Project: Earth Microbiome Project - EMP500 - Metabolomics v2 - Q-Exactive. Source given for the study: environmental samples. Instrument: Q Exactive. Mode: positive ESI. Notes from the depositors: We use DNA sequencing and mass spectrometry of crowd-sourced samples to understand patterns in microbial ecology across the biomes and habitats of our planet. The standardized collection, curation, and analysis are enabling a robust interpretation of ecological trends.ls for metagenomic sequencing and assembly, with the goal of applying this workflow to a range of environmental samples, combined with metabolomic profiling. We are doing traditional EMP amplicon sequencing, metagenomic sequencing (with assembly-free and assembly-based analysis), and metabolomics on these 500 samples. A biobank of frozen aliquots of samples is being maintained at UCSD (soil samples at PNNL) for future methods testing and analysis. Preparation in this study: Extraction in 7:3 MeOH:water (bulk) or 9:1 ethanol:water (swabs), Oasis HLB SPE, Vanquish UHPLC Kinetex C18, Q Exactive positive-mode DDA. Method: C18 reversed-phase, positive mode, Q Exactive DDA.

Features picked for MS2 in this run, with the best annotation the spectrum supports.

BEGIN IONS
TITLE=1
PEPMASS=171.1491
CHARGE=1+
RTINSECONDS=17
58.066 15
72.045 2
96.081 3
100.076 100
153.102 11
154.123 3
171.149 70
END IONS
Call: Composition C9H19N2O+; not identified further.
Annotated peaks: 58.066 = C3H8N+ (loss of C6H11NO) | 100.076 = C5H10NO+ (loss of C4H9N) | 171.149 = C9H19N2O+ (precursor)

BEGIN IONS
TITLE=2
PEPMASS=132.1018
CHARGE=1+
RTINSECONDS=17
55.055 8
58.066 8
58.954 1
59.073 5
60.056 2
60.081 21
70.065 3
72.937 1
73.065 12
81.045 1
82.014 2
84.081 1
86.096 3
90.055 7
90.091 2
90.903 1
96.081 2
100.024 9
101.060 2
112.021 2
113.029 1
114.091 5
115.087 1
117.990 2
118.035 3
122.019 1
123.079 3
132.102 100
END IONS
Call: Composition C6H14NO2+; not identified further.
Annotated peaks: 55.055 = C4H7+ (loss of C2H7NO2) | 58.066 = C3H8N+ (loss of C3H6O2) | 60.081 = C3H10N+ (loss of C3H4O2) | 70.065 = C4H8N+ (loss of C2H6O2) | 73.065 = C4H9O+ (loss of C2H5NO) | 84.081 = C5H10N+ (loss of CH4O2) | 86.096 = C5H12N+ (loss of CH2O2) | 90.055 = C3H8NO2+ (loss of C3H6) | 90.091 = C4H12NO+ (loss of C2H2O) | 96.081 = C6H10N+ (loss of 2 H2O) | 101.060 = C5H9O2+ (loss of CH5N) | 114.091 = C6H12NO+ (loss of H2O) | 132.102 = C6H14NO2+ (precursor)

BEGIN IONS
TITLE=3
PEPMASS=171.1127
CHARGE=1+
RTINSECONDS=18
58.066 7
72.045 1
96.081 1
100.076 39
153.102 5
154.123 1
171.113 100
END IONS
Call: Composition C8H15N2O2+; not identified further.
Annotated peaks: 58.066 = C3H8N+ (loss of C5H7NO2) | 100.076 = C5H10NO+ (loss of C3H5NO) | 153.102 = C8H13N2O+ (loss of H2O) | 171.113 = C8H15N2O2+ (precursor)

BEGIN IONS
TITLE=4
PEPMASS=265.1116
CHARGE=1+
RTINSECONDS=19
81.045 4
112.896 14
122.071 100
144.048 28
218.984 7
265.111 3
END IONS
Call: Composition C12H17N4OS+; not identified further. Likely class: Diazines.
Annotated peaks: 81.045 = C4H5N2+ (loss of C8H12N2OS) | 122.071 = C6H8N3+ (loss of C6H9NOS) | 144.048 = C6H10NOS+ (loss of C6H7N3) | 265.111 = C12H17N4OS+ (precursor)

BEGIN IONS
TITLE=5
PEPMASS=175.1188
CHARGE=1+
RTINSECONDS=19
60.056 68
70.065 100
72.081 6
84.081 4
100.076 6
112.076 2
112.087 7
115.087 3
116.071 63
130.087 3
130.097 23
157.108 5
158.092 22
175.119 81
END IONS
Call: [M+H]+, C6H14N4O2, NC(N)=NCCCC(N)C(=O)O, Arginine [level 2].
Annotated peaks: 70.065 = C4H8N+ (loss of C2H7N3O2) | 72.081 = C4H10N+ (loss of C2H5N3O2) | 112.087 = C5H10N3+ (loss of CH5NO2) | 115.087 = C5H11N2O+ (loss of CH4N2O) | 116.071 = C5H10NO2+ from *CCCC(N)C(=O)O | 130.097 = C5H12N3O+ (loss of CH3NO) | 157.108 = C6H13N4O+ (loss of H2O) | 158.092 = C6H12N3O2+ (loss of NH3) | 175.119 = C6H15N4O2+ (precursor)

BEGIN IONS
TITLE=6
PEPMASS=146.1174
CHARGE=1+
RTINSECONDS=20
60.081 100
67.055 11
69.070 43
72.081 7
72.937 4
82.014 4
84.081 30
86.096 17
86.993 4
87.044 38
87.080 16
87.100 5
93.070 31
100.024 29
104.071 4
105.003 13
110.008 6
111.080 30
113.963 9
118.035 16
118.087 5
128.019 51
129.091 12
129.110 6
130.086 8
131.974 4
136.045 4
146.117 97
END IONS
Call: Composition C7H16NO2+; not identified further.
Annotated peaks: 60.081 = C3H10N+ (loss of C4H6O2) | 67.055 = C5H7+ (loss of C2H9NO2) | 69.070 = C5H9+ (loss of C2H7NO2) | 72.081 = C4H10N+ (loss of C3H6O2) | 84.081 = C5H10N+ (loss of C2H6O2) | 86.096 = C5H12N+ (loss of C2H4O2) | 87.044 = C4H7O2+ (loss of C3H9N) | 87.080 = C5H11O+ (loss of C2H5NO) | 93.070 = C7H9+ (loss of 2 H2O + NH3) | 104.071 = C4H10NO2+ (loss of C3H6) | 111.080 = C7H11O+ (loss of H2O + NH3) | 118.087 = C5H12NO2+ (loss of C2H4) | 129.091 = C7H13O2+ (loss of NH3) | 130.086 = C6H12NO2+ (loss of CH4) | 146.117 = C7H16NO2+ (precursor)

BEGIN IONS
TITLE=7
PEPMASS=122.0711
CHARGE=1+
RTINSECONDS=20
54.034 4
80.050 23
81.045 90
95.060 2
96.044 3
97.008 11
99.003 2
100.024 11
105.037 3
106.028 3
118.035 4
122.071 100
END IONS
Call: Composition C6H8N3+; not identified further.
Annotated peaks: 54.034 = C3H4N+ (loss of C3H4N2) | 80.050 = C5H6N+ (loss of CH2N2) | 81.045 = C4H5N2+ (loss of C2H3N) | 122.071 = C6H8N3+ (precursor)

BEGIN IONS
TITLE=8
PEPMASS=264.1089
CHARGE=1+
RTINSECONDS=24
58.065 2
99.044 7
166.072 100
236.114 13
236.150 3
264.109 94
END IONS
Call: Ion C11H14N5O3+, likely [M+H]+ of C11H13N5O3; structure open.
Annotated peaks: 99.044 = C5H7O2+ (loss of C6H7N5O) | 166.072 = C6H8N5O+ (loss of C5H6O2) | 236.114 = C10H14N5O2+ (loss of CO) | 264.109 = C11H14N5O3+ (precursor)

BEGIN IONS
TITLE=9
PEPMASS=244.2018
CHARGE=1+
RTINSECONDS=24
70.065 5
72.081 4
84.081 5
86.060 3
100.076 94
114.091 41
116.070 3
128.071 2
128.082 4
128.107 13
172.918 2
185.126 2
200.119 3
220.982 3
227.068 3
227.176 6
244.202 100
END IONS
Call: Ion C12H26N3O2+, likely [M+H]+ of C12H25N3O2; structure open.
Chance of each structure for C12H25N3O2 [M+H]+: CCC(=O)NCCCCNCCCNC(C)=O (in silico): 0.11 | CCC(=O)NCCCNCCCCNC(C)=O (in silico): 0.05 | other: 0.84
Annotated peaks: 70.065 = C4H8N+ (loss of C8H18N2O2) | 84.081 = C5H10N+ (loss of C7H16N2O2) | 100.076 = C5H10NO+ (loss of C7H16N2O) | 114.091 = C6H12NO+ (loss of C6H14N2O) | 128.107 = C7H14NO+ (loss of C5H12N2O) | 227.176 = C12H23N2O2+ (loss of NH3) | 244.202 = C12H26N3O2+ (precursor)

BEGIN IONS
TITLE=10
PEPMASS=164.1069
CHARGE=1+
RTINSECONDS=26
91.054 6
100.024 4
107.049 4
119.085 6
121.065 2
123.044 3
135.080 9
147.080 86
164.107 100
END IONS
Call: Composition C10H14NO+; not identified further. Likely class: Tetrahydroisoquinolines.
Annotated peaks: 91.054 = C7H7+ (loss of C3H7NO) | 107.049 = C7H7O+ (loss of C3H7N) | 119.085 = C9H11+ (loss of CH3NO) | 135.080 = C9H11O+ (loss of CH3N) | 147.080 = C10H11O+ (loss of NH3) | 164.107 = C10H14NO+ (precursor)

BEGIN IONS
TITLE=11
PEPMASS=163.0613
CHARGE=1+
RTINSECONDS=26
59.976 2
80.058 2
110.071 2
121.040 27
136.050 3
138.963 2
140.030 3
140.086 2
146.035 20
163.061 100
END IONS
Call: Ion C7H7N4O+, likely [M+H]+ of C7H6N4O; structure open.
Chance of each structure for C7H6N4O [M+H]+: 2-amino-4aH-pyrido[2,3-d]pyrimidin-4-one, NC1=NC(=O)C2C=CC=NC2=N1: 0.15 | 2-amino-5-methylpyrrolo[2,3-d]pyrimidin-4-one, CC1=C2C(=O)N=C(N)N=C2N=C1: 0.08 | 2-amino-4aH-pyrido[3,4-d]pyrimidin-4-one, NC1=NC(=O)C2C=CN=CC2=N1: 0.06 | 2-amino-3H-pyrido[4,3-d]pyrimidin-4-one, Nc1nc2ccncc2c(=O)[nH]1: 0.04 | other: 0.67
Annotated peaks: 121.040 = C6H5N2O+ (loss of CH2N2) | 136.050 = C6H6N3O+ (loss of HCN) | 146.035 = C7H4N3O+ (loss of NH3) | 163.061 = C7H7N4O+ (precursor)

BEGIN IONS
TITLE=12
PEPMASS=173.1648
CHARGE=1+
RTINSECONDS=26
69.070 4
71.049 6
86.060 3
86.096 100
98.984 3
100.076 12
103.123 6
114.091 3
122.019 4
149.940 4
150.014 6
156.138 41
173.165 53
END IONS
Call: Ion C9H21N2O+, likely [M+H]+ of C9H20N2O; structure open.
Chance of each structure for C9H20N2O [M+H]+: N-(5-aminopentyl)butanamide, CCCC(=O)NCCCCCN (in silico): 0.11 | N-(5-aminopentyl)-2-methylpropanamide, CC(C)C(=O)NCCCCCN: 0.05 | other: 0.84
Annotated peaks: 71.049 = C4H7O+ (loss of C5H14N2) | 86.096 = C5H12N+ (loss of C4H9NO) | 100.076 = C5H10NO+ (loss of C4H11N) | 103.123 = C5H15N2+ (loss of C4H6O) | 156.138 = C9H18NO+ (loss of NH3) | 173.165 = C9H21N2O+ (precursor)

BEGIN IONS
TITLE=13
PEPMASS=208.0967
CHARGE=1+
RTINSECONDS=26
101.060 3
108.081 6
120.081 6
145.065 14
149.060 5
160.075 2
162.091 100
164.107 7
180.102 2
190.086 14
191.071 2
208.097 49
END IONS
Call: Ion C11H14NO3+, likely [M+H]+ of C11H13NO3; structure open. Likely class: Tetrahydroisoquinolines.
Annotated peaks: 108.081 = C7H10N+ (loss of C4H4O3) | 120.081 = C8H10N+ (loss of C3H4O3) | 145.065 = C10H9O+ (loss of CH5NO2) | 149.060 = C9H9O2+ (loss of C2H5NO) | 162.091 = C10H12NO+ (loss of CH2O2) | 164.107 = C10H14NO+ (loss of CO2) | 190.086 = C11H12NO2+ (loss of H2O) | 208.097 = C11H14NO3+ (precursor)

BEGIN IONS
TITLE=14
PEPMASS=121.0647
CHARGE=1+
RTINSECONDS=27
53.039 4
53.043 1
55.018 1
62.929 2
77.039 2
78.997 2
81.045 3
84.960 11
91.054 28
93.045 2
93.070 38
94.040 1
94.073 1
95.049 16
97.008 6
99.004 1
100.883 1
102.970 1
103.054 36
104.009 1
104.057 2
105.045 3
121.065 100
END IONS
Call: Composition C8H9O+; not identified further.
Annotated peaks: 53.039 = C4H5+ (loss of C4H4O) | 77.039 = C6H5+ (loss of C2H4O) | 91.054 = C7H7+ (loss of CH2O) | 93.070 = C7H9+ (loss of CO) | 95.049 = C6H7O+ (loss of C2H2) | 103.054 = C8H7+ (loss of H2O) | 121.065 = C8H9O+ (precursor)

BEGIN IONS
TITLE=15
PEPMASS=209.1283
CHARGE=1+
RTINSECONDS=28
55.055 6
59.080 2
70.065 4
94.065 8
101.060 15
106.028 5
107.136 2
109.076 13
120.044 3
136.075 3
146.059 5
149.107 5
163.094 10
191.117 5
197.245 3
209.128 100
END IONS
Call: Composition C11H17N2O2+; not identified further.
Annotated peaks: 55.055 = C4H7+ (loss of C7H10N2O2) | 70.065 = C4H8N+ (loss of C7H9NO2) | 94.065 = C6H8N+ (loss of C5H9NO2) | 101.060 = C5H9O2+ (loss of C6H8N2) | 106.028 = C6H4NO+ (loss of C5H13NO) | 109.076 = C6H9N2+ (loss of C5H8O2) | 120.044 = C7H6NO+ (loss of C4H11NO) | 146.059 = C9H8NO+ (loss of C2H9NO) | 149.107 = C9H13N2+ (loss of C2H4O2) | 191.117 = C11H15N2O+ (loss of H2O) | 209.128 = C11H17N2O2+ (precursor)

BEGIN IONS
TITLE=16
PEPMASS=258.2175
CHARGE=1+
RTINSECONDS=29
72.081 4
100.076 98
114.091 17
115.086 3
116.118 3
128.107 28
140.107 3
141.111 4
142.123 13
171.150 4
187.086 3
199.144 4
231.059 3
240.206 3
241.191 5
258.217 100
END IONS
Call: Ion C13H28N3O2+, likely [M+H]+ of C13H27N3O2; structure open.
Chance of each structure for C13H27N3O2 [M+H]+: CCCC(=O)NCCCCNCCCNC(C)=O (in silico): 0.12 | CCCC(=O)NCCCNCCCCNC(C)=O (in silico): 0.07 | other: 0.81
Annotated peaks: 100.076 = C5H10NO+ (loss of C8H18N2O) | 114.091 = C6H12NO+ (loss of C7H16N2O) | 128.107 = C7H14NO+ (loss of C6H14N2O) | 142.123 = C8H16NO+ (loss of C5H12N2O) | 199.144 = C10H19N2O2+ (loss of C3H9N) | 241.191 = C13H25N2O2+ (loss of NH3) | 258.217 = C13H28N3O2+ (precursor)

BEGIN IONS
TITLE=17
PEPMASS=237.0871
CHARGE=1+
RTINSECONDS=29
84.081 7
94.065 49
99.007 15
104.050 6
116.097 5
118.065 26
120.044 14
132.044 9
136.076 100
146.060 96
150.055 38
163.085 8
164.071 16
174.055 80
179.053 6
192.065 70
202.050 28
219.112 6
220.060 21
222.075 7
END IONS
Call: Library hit: Formylkynurenine; C11H12N2O4; [M+H]+; NC(CC(=O)c1ccccc1NC=O)C(=O)O.
Annotated peaks: 84.081 = C5H10N+ (loss of C6H3NO4) | 94.065 = C6H8N+ (loss of C5H5NO4) | 99.007 = C4H3O3+ (loss of C7H10N2O) | 104.050 = C7H6N+ (loss of C4H7NO4) | 118.065 = C8H8N+ (loss of C3H5NO4) | 120.044 = C7H6NO+ from *c1ccccc1NC=O | 132.044 = C8H6NO+ (loss of C3H7NO3) | 136.076 = C8H10NO+ (loss of C3H3NO3) | 146.060 = C9H8NO+ (loss of C2H5NO3) | 150.055 = C8H8NO2+ from *C(=O)c1ccccc1NC=O | 164.071 = C9H10NO2+ from *CC(=O)c1ccccc1NC=O | 174.055 = C10H8NO2+ (loss of CH5NO2) | 192.065 = C10H10NO3+ (loss of CH3NO) | 202.050 = C11H8NO3+ (loss of H2O + NH3) | 220.060 = C11H10NO4+ (loss of NH3)

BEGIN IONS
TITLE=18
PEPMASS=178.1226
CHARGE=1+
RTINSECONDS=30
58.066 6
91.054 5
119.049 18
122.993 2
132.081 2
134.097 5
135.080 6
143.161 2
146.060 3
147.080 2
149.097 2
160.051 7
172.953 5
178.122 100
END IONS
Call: Ion C11H16NO+, likely [M+H]+ of C11H15NO; structure open.
Annotated peaks: 58.066 = C3H8N+ (loss of C8H8O) | 91.054 = C7H7+ (loss of C4H9NO) | 119.049 = C8H7O+ (loss of C3H9N) | 132.081 = C9H10N+ (loss of C2H6O) | 134.097 = C9H12N+ (loss of C2H4O) | 135.080 = C9H11O+ (loss of C2H5N) | 147.080 = C10H11O+ (loss of CH5N) | 149.097 = C10H13O+ (loss of CH3N) | 178.122 = C11H16NO+ (precursor)

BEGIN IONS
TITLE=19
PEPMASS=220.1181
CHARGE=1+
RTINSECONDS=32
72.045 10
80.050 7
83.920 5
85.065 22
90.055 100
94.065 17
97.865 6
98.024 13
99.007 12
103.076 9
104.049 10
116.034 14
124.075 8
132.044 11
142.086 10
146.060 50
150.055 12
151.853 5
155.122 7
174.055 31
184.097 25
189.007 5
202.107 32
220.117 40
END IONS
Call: Formula C9H17NO5, ion [M+H]+. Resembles pantothenic acid (C(O)(C(=O)NCCC(=O)O)C(C)(C)CO) but not peak for peak; possibly an isomer.
Annotated peaks: 72.045 = C3H6NO+ (loss of C6H12O4) | 85.065 = C5H9O+ (loss of C4H9NO4) | 90.055 = C3H8NO2+ (loss of C6H10O3) | 98.024 = C4H4NO2+ (loss of C5H14O3) | 103.076 = C5H11O2+ (loss of C4H7NO3) | 116.034 = C4H6NO3+ (loss of C5H12O2) | 124.075 = C7H10NO+ (loss of C2H8O4) | 142.086 = C7H12NO2+ (loss of C2H6O3) | 184.097 = C9H14NO3+ (loss of 2 H2O) | 202.107 = C9H16NO4+ (loss of H2O) | 220.117 = C9H18NO5+ (precursor)

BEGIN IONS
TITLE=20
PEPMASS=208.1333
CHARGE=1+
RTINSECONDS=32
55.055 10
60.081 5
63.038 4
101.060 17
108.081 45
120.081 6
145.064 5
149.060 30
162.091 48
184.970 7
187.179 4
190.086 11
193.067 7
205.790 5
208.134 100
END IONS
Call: Composition C12H18NO2+; not identified further.
Annotated peaks: 55.055 = C4H7+ (loss of C8H11NO2) | 60.081 = C3H10N+ (loss of C9H8O2) | 101.060 = C5H9O2+ (loss of C7H9N) | 108.081 = C7H10N+ (loss of C5H8O2) | 120.081 = C8H10N+ (loss of C4H8O2) | 145.064 = C10H9O+ (loss of C2H9NO) | 149.060 = C9H9O2+ (loss of C3H9N) | 162.091 = C10H12NO+ (loss of C2H6O) | 208.134 = C12H18NO2+ (precursor)

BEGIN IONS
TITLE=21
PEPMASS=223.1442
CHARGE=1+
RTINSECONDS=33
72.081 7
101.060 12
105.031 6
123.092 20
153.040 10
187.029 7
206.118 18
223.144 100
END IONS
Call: Ion formula probably C12H19N2O2+.
Annotated peaks: 72.081 = C4H10N+ (loss of C8H9NO2) | 101.060 = C5H9O2+ (loss of C7H10N2) | 123.092 = C7H11N2+ (loss of C5H8O2) | 206.118 = C12H16NO2+ (loss of NH3) | 223.144 = C12H19N2O2+ (precursor)

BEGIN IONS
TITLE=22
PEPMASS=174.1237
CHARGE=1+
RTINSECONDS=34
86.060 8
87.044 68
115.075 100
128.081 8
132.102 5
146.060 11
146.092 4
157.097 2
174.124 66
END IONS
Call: Ion C7H16N3O2+, likely [M+H]+ of C7H15N3O2; structure open. Likely class: Carboxylic acids and derivatives.
Chance of each structure for C7H15N3O2 [M+H]+: ethyl 4-(diaminomethylideneamino)butanoate, CCOC(=O)CCCNC(=N)N (in silico): 0.17 | other: 0.83
Annotated peaks: 86.060 = C4H8NO+ (loss of C3H8N2O) | 87.044 = C4H7O2+ (loss of C3H9N3) | 115.075 = C6H11O2+ (loss of CH5N3) | 128.081 = C5H10N3O+ (loss of C2H6O) | 132.102 = C6H14NO2+ (loss of CH2N2) | 146.092 = C5H12N3O2+ (loss of C2H4) | 174.124 = C7H16N3O2+ (precursor)
